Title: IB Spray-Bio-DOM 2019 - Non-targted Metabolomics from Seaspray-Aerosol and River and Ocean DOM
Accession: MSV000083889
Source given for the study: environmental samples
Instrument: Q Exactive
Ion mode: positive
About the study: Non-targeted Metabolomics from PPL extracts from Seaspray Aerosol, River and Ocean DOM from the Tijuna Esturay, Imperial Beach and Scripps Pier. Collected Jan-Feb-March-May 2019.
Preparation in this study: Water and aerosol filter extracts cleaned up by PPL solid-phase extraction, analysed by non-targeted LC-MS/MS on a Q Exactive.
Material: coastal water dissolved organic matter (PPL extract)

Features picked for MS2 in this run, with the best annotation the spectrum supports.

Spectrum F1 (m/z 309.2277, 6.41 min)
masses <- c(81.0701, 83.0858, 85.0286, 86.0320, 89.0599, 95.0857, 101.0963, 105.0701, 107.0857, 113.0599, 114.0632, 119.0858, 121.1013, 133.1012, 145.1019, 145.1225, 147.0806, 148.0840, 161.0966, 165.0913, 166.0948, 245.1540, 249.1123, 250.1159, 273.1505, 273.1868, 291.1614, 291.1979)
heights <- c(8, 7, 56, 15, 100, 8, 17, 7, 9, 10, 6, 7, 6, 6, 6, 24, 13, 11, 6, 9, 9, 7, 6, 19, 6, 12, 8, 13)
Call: Ion C15H33O6+, likely [M+H]+ of C15H32O6; structure open. Likely class: Organooxygen compounds.
Fragment ions: 81.0701 C6H9+; 83.0858 C6H11+; 85.0286 C4H5O2+; 89.0599 C4H9O2+; 95.0857 C7H11+; 101.0963 C6H13O+; 105.0701 C8H9+; 107.0857 C8H11+; 113.0599 C6H9O2+ (C9H24O4 lost); 119.0858 C9H11+ (C6H22O6 lost); 121.1013 C9H13+ (C6H20O6 lost); 145.1019 C11H13+ (C4H20O6 lost); 145.1225 C8H17O2+ (C7H16O4 lost); 147.0806 C10H11O+ (C5H22O5 lost); 161.0966 C11H13O+ (C4H20O5 lost); 165.0913 C10H13O2+ (C5H20O4 lost)

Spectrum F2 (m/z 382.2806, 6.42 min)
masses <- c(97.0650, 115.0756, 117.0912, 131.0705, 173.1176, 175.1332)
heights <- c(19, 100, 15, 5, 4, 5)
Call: Ion C18H40NO7+, likely [M+NH4]+ of C18H36O7; structure open. Likely class: Organooxygen compounds.
Structure candidates for C18H36O7 [M+NH4]+, most likely first: 0.07 CC(O)COC(C)COC(C)COC(C)COC(C)COCC1CO1 (in silico); 0.04 CC(O)COC(C)COCC(C)OCC(C)OCC1COC(C)(C)O1; 0.03 CC(=O)COCC(C)OCC(C)OCC(C)OCC(C)OCC(C)O (in silico); 0.86 none of these
Fragment ions: 97.0650 C6H9O+; 115.0756 C6H11O2+; 117.0912 C6H13O2+; 131.0705 C6H11O3+; 173.1176 C9H17O3+; 175.1332 C9H19O3+

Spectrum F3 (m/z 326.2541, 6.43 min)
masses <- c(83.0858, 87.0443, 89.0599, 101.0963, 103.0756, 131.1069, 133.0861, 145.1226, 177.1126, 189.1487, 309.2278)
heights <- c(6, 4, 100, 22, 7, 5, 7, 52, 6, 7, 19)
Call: Ion C15H36NO6+, likely [M+NH4]+ of C15H32O6; structure open. Likely class: Organooxygen compounds.
Structure candidates for C15H32O6 [M+NH4]+, most likely first: 0.09 CCCCOCCOCCOCCOCCOCCCO (in silico); 0.03 CCCCOCCOCCOCCOCCOCC(C)O (in silico); 0.88 none of these
Fragment ions: 83.0858 C6H11+; 87.0443 C4H7O2+; 89.0599 C4H9O2+; 101.0963 C6H13O+; 103.0756 C5H11O2+; 131.1069 C7H15O2+ (C8H21NO4 lost); 145.1226 C8H17O2+ (C7H19NO4 lost); 177.1126 C8H17O4+ (C7H19NO2 lost); 309.2278 C15H33O6+ (NH3 lost)

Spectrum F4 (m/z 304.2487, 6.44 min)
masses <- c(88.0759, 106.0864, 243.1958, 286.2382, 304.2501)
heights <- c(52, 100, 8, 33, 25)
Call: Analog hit: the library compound | O=C(CCCCCCCCCO)N(CCO)CCO | [M+H]+ | delta +28.0313 | +C2H4. Likely C16H33NO4, observed as [M+H]+. Likely change: C2H4 more (chain two carbons longer, or two methyls). Treat the relationship as a lead only.
Fragment ions: 88.0759 C4H10NO+; 106.0864 C4H12NO2+ (C12H22O2 lost); 243.1958 C14H27O3+ (C2H7NO lost); 286.2382 C16H32NO3+ (H2O lost); 304.2501 C16H34NO4+ precursor

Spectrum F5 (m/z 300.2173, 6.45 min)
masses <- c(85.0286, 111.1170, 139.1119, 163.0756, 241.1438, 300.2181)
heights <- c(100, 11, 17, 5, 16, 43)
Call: acylcarnitine; CAR 9:1; C16H29NO4; [M+H]+.
Fragment ions: 85.0286 C4H5O2+; 111.1170 C8H15+ (C8H15NO4 lost); 139.1119 C9H15O+ (C7H15NO3 lost); 163.0756 C10H11O2+ (C6H19NO2 lost); 241.1438 C13H21O4+ (C3H9N lost); 300.2181 C16H30NO4+ precursor

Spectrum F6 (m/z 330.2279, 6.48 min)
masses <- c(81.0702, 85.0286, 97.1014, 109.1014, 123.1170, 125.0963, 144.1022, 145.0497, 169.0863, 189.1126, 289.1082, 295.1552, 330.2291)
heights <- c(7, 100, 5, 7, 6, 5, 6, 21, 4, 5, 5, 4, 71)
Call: acylcarnitine; CAR 10:1;O; C17H31NO5; [M+H]+.
Fragment ions: 81.0702 C6H9+; 85.0286 C4H5O2+; 97.1014 C7H13+; 109.1014 C8H13+; 123.1170 C9H15+; 125.0963 C8H13O+; 144.1022 C7H14NO2+ (C10H18O3 lost); 145.0497 C6H9O4+ (C11H23NO lost); 169.0863 C9H13O3+ (C8H19NO2 lost); 189.1126 C9H17O4+ (C8H15NO lost); 330.2291 C17H32NO5+ precursor

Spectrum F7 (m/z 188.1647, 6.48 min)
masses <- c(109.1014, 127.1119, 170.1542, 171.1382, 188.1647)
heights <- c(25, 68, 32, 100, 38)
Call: The ion is C10H22NO2+.
Fragment ions: 109.1014 C8H13+ (C2H9NO2 lost); 127.1119 C8H15O+ (C2H7NO lost); 170.1542 C10H20NO+ (H2O lost); 171.1382 C10H19O2+ (NH3 lost); 188.1647 C10H22NO2+ precursor

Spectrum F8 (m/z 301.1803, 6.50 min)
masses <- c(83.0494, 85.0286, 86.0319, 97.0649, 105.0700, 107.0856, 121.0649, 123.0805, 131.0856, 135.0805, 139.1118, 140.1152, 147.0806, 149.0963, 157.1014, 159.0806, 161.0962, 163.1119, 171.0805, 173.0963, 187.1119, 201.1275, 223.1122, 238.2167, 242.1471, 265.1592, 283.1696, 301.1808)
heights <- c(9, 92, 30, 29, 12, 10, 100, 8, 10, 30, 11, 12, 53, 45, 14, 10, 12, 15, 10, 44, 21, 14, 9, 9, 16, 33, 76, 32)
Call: The ion is C19H25O3+.
Fragment ions: 83.0494 C5H7O+; 85.0286 C4H5O2+; 97.0649 C6H9O+; 105.0700 C8H9+ (C11H16O3 lost); 107.0856 C8H11+ (C11H14O3 lost); 121.0649 C8H9O+ (C11H16O2 lost); 123.0805 C8H11O+ (C11H14O2 lost); 131.0856 C10H11+ (C9H14O3 lost); 135.0805 C9H11O+ (C10H14O2 lost); 139.1118 C9H15O+ (C10H10O2 lost); 147.0806 C10H11O+ (C9H14O2 lost); 149.0963 C10H13O+ (C9H12O2 lost); 157.1014 C12H13+ (C7H12O3 lost); 159.0806 C11H11O+ (C8H14O2 lost); 161.0962 C11H13O+ (C8H12O2 lost); 163.1119 C11H15O+ (C8H10O2 lost); 171.0805 C12H11O+ (C7H14O2 lost); 173.0963 C12H13O+ (C7H12O2 lost); 187.1119 C13H15O+ (C6H10O2 lost); 201.1275 C14H17O+ (C5H8O2 lost); 223.1122 C16H15O+ (C3H10O2 lost); 265.1592 C19H21O+ (2 H2O lost); 283.1696 C19H23O2+ (H2O lost); 301.1808 C19H25O3+ precursor

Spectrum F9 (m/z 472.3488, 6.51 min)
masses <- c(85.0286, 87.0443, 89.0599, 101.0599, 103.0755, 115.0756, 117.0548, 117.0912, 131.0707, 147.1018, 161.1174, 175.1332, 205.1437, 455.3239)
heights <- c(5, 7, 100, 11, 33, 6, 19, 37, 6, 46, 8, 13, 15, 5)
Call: Ion C22H50NO9+, likely [M+NH4]+ of C22H46O9; structure open. Likely class: Organooxygen compounds.
Fragment ions: 85.0286 C4H5O2+; 87.0443 C4H7O2+; 89.0599 C4H9O2+; 101.0599 C5H9O2+; 103.0755 C5H11O2+; 115.0756 C6H11O2+; 117.0548 C5H9O3+; 117.0912 C6H13O2+; 131.0707 C6H11O3+; 147.1018 C7H15O3+; 161.1174 C8H17O3+; 175.1332 C9H19O3+; 205.1437 C10H21O4+

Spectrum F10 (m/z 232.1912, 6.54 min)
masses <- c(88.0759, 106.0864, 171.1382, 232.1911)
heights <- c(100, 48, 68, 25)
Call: Ion C12H26NO3+, likely [M+H]+ of C12H25NO3; structure open. Likely class: Fatty Acyls.
Structure candidates for C12H25NO3 [M+H]+, most likely first: 0.41 N,N-bis(2-hydroxyethyl)octanamide, CCCCCCCC(=O)N(CCO)CCO; 0.20 2-(2-hydroxyethylamino)ethyl octanoate, CCCCCCCC(=O)OCCNCCO; 0.39 none of these
Fragment ions: 88.0759 C4H10NO+ (C8H16O2 lost); 106.0864 C4H12NO2+ (C8H14O lost); 171.1382 C10H19O2+ (C2H7NO lost); 232.1911 C12H26NO3+ precursor

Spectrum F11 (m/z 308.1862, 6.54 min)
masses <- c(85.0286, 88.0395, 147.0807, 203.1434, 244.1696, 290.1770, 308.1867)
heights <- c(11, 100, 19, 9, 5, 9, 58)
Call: The ion is C17H26NO4+.
Fragment ions: 85.0286 C4H5O2+; 88.0395 C3H6NO2+; 147.0807 C10H11O+ (C7H15NO3 lost); 203.1434 C14H19O+ (C3H7NO3 lost); 244.1696 C16H22NO+ (CH2O2 + H2O lost); 308.1867 C17H26NO4+ precursor

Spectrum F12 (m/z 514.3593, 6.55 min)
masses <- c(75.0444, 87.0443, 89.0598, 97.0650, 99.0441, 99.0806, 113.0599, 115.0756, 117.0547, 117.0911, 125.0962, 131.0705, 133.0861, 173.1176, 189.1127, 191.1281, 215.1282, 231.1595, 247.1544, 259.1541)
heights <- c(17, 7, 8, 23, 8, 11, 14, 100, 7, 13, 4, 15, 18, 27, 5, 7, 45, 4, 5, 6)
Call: Ion C24H52NO10+, likely [M+NH4]+ of C24H48O10; structure open.
Fragment ions: 75.0444 C3H7O2+; 87.0443 C4H7O2+; 89.0598 C4H9O2+; 97.0650 C6H9O+; 99.0441 C5H7O2+; 99.0806 C6H11O+; 113.0599 C6H9O2+; 115.0756 C6H11O2+; 117.0547 C5H9O3+; 117.0911 C6H13O2+; 125.0962 C8H13O+; 131.0705 C6H11O3+; 173.1176 C9H17O3+; 189.1127 C9H17O4+; 191.1281 C9H19O4+; 215.1282 C11H19O4+; 231.1595 C12H23O4+; 247.1544 C12H23O5+; 259.1541 C13H23O5+
